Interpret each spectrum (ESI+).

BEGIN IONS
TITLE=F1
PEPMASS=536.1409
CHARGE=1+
85.0289 2
149.0241 9 C8H5O3+
167.0355 4
271.1336 11 C17H19O3+
272.1375 2
273.0638 33 C14H11NO5+•
274.0646 3
281.0806 2
288.0871 100 C15H14NO5+
289.0912 16
290.0942 2
453.1947 3
492.1533 2
536.1430 50 C24H26NO13+ (precursor)
END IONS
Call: Composition C24H26NO13+; not identified further. Confidence 0.95. RT 212 s.

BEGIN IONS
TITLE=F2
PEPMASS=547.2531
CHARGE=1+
147.1169 32 C11H15+
157.1008 19 C12H13+
159.1154 14
209.1314 20 C16H17+
301.0717 16 C16H13O6+
309.1823 16
337.1817 26
355.1894 49 C22H27O4+
357.2010 14
405.2038 46 C26H29O4+
423.2169 50 C26H31O5+
424.2183 17
433.2017 29 C27H29O5+
441.2272 26 C26H33O6+
451.2104 66 C27H31O6+ loss of C2H8O4
452.2122 22
469.2203 100 C27H33O7+ loss of C2H6O3
470.2257 42
487.2327 43 C27H35O8+ loss of C2H4O2
488.2363 15
545.3283 40
547.2520 16 C29H39O10+ (precursor)
END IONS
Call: Composition C29H39O10+; not identified further. Confidence 0.99. RT 215 s.

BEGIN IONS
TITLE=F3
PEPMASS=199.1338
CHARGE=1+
81.0709 12
83.0486 13 C5H7O+
95.0482 12 C6H7O+
111.0437 76 C6H7O2+ loss of C5H12O
113.0595 18 C6H9O2+ loss of C5H10O
123.0434 14
125.0598 15 C7H9O2+ loss of C4H10O
127.0742 24
135.1176 24 C10H15+ loss of CH2O2 + H2O
141.0574 8
141.0907 32 C8H13O2+ loss of C3H6O
146.1052 5
153.1275 6 C10H17O+ loss of CH2O2
155.0683 34
158.1520 5
163.1120 22 C11H15O+ loss of 2 H2O
169.0863 11 C9H13O3+ loss of C2H6
181.0930 7
181.1230 100 C11H17O2+ loss of H2O
182.1220 14
185.0527 5
199.1329 30 C11H19O3+ (precursor)
END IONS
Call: Ion C11H19O3+, likely [M+H]+ of C11H18O3; structure open. Confidence 0.96. RT 269 s.

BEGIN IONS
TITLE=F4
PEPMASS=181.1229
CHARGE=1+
81.0695 7 C6H9+
83.0512 9
95.0856 14 C7H11+ loss of C4H6O2
97.9941 10
107.0797 11
109.0276 9 C6H5O2+ loss of C5H12
111.0438 71 C6H7O2+ loss of C5H10
121.1044 7
122.0704 6
125.0615 40
127.0743 13 C7H11O2+ loss of C4H6
135.0819 11
135.1167 43 C10H15+ loss of CH2O2
137.1323 10 C10H17+ loss of CO2
139.0863 8
141.0211 6
145.1014 35 C11H13+ loss of 2 H2O
146.1032 10
153.1181 6
163.1092 33
164.1153 5
181.1216 100 C11H17O2+ (precursor)
END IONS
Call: Composition C11H17O2+; not identified further. Confidence 0.96. RT 269 s.
Possible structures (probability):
- Dihydroactinidiolide, CC1(C)CCCC2(C)OC(=O)C=C12 as [M+H]+ (0.23)
- 7,8-dimethyl-1-oxaspiro[4.5]dec-2-en-4-one, CC1CCC2(CC1C)OC=CC2=O as [M+H]+ (0.04)
- 3-hexylidene-4-hydroxy-5-methyloxolan-2-one, CCCCCC=C1C(=O)OC(C)C1O as [M+H-H2O]+ (0.04)
- not listed (0.69)

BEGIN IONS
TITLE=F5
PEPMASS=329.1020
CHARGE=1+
153.0181 2 C7H5O4+
155.0826 1
181.0119 3
203.0321 1
213.0551 2 C13H9O3+
239.0698 5 C15H11O3+ loss of C3H6O3
241.0516 2
255.0669 2
259.0964 2 C15H15O4+ loss of C3H2O2
271.0584 7
271.0959 4 C16H15O4+ loss of C2H2O2
272.0992 2
285.0762 2 C16H13O5+ loss of C2H4O
285.1127 4 C17H17O4+ loss of CO2
297.1095 3
299.0547 36 C16H11O6+ loss of C2H6
300.0587 5
313.0695 4 C17H13O6+ loss of CH4
314.0777 8 C17H14O6+•
316.0594 2
327.1588 27
329.1020 100 C18H17O6+ (precursor)
END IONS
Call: Ion C18H17O6+, likely [M+H]+ of C18H16O6; structure open. Confidence 0.99. RT 227 s.
Possible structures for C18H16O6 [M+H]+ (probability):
- COc1cc(OC)c2c(=O)cc(-c3ccc(O)cc3)oc2c1OC (in silico) (0.08)
- 4'-Hydroxy-5,6,7-trimethoxyflavone, COc1cc2oc(-c3ccc(O)cc3)cc(=O)c2c(OC)c1OC (0.04)
- not listed (0.88)

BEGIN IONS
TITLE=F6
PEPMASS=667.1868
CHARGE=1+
121.1000 6
125.0566 6
147.1132 8
177.0535 8
207.0641 5 C11H11O4+
243.1719 6
325.2229 6
328.0576 6
345.2409 12
361.0923 11 C18H17O8+
371.0760 5 C19H15O8+
389.0854 37 C19H17O9+
390.0839 6
395.2599 10
404.1088 12 C20H20O9+•
413.2727 6
419.1340 100 C21H23O9+
420.1371 33
429.2306 9
489.2455 6
665.3137 7
667.1847 15 C30H35O17+ (precursor)
END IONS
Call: Ion C30H35O17+, likely [M+H]+ of C30H34O17; structure open. Confidence 0.93. RT 248 s.

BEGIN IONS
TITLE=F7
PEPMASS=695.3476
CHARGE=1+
121.0662 12 C5H10FO2+
145.0279 12 C9H5O2+
147.0415 11
175.0412 13 C8H4FN4+
177.0537 40
207.0659 55
255.1387 15
271.1314 22
273.1477 81
274.1559 17
291.1594 17
328.1548 100
329.1620 11
367.1208 16
389.1177 13
391.1033 62 C21H11N8O+
417.1883 11 C30H24FN+•
475.2798 11
609.3430 17
651.3555 30 C37H44FN8O2+ loss of CO2
652.3549 11
695.3480 73 C38H44FN8O4+ (precursor)
END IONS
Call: Level 4: C38H43FN8O4 | [M+H]+. RT 232 s.

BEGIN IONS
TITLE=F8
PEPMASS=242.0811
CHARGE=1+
115.0547 1 C9H7+
131.0489 6 C9H7O+
159.0428 4
161.0622 1
168.0823 2
172.0735 2
173.0595 1 C11H9O2+ loss of C3H3NO
173.0833 2 C11H11NO+•
175.0392 3 C10H7O3+ loss of C4H5N
185.0482 1
187.0394 5 C11H7O3+ loss of C3H5N
189.0543 14 C11H9O3+ loss of C3H3N
190.0575 1
196.0723 1
199.0467 1
200.0715 4 C12H10NO2+ loss of C2H2O
201.0537 5 C12H9O3+ loss of C2H3N
203.0726 1
215.0705 1 C13H11O3+ loss of HCN
227.0579 10 C13H9NO3+•
228.0609 2
242.0812 100 C14H12NO3+ (precursor)
END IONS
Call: Composition C14H12NO3+; not identified further. Confidence 0.99. RT 252 s.

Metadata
Organism or sample type: Citrus sinensis
Mass spectrometer: maXis 4G
Preparation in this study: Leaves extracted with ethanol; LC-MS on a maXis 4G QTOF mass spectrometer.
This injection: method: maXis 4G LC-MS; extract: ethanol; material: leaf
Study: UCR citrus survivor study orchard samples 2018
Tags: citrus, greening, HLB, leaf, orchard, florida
